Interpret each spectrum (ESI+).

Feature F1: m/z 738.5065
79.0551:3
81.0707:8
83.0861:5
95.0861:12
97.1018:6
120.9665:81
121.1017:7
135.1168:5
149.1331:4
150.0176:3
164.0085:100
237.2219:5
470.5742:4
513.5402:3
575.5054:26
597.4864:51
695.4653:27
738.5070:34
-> Ion C39H74NNaO8P+, likely [M+Na]+ of C39H74NO8P; structure open. Class: Glycerophospholipids. (p = 0.96). Observed at 505 s.
Fragment ions: 738.5070 C39H74NNaO8P+ precursor | 695.4653 C37H69NaO8P+ (C2H5N lost) | 575.5054 C37H67O4+ | 237.2219 C16H29O+ | 164.0085 C2H8NNaO4P+ | 149.1331 C11H17+ | 135.1168 C10H15+ | 121.1017 C9H13+ | 97.1018 C7H13+ | 95.0861 C7H11+ | 83.0861 C6H11+ | 81.0707 C6H9+

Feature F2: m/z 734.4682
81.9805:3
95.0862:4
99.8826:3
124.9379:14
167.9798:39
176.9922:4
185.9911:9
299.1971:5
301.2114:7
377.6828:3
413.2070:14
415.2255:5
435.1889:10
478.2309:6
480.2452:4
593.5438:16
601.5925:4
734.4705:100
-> Unassigned. Observed at 505 s.

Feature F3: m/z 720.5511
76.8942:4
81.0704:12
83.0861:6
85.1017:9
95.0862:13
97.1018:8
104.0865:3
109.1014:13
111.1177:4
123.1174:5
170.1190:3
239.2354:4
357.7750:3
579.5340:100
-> Level 3: PE 34:0 | C39H78NO8P | [M+H]+. Sum composition; the individual chains are not resolved. Observed at 504 s.
Fragment ions: 579.5340 C37H71O4+ | 123.1174 C9H15+ | 109.1014 C8H13+ | 97.1018 C7H13+ | 95.0862 C7H11+ | 85.1017 C6H13+ | 83.0861 C6H11+ | 81.0704 C6H9+

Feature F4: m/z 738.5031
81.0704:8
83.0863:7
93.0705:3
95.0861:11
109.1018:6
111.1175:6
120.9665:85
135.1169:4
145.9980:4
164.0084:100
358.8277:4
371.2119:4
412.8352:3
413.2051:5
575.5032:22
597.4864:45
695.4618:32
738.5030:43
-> Ion C39H74NNaO8P+, likely [M+Na]+ of C39H74NO8P; structure open. Class: Glycerophospholipids. (p = 0.96). Observed at 505 s.
Fragment ions: 738.5030 C39H74NNaO8P+ precursor | 695.4618 C37H69NaO8P+ (C2H5N lost) | 164.0084 C2H8NNaO4P+ | 145.9980 C2H6NNaO3P+ | 111.1175 C8H15+ | 109.1018 C8H13+ | 95.0861 C7H11+ | 83.0863 C6H11+ | 81.0704 C6H9+

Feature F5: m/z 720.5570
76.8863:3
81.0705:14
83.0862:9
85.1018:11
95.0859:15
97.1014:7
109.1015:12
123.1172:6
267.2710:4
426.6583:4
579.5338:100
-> PE 34:0, C39H78NO8P, [M+H]+; phosphatidylethanolamine by its class-specific fragments. Sum composition; the individual chains are not resolved. Observed at 506 s.
Fragment ions: 579.5338 C37H71O4+ | 123.1172 C9H15+ | 109.1015 C8H13+ | 97.1014 C7H13+ | 95.0859 C7H11+ | 85.1018 C6H13+ | 83.0862 C6H11+ | 81.0705 C6H9+

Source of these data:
Species: Alteromonas
Acquired on: Q Exactive
Preparation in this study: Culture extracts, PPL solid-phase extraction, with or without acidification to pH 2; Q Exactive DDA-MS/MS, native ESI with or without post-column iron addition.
Sample metadata: medium: iron-free medium; extract: PPL SPE, acidified to pH 2; genotype: wild type
Dataset: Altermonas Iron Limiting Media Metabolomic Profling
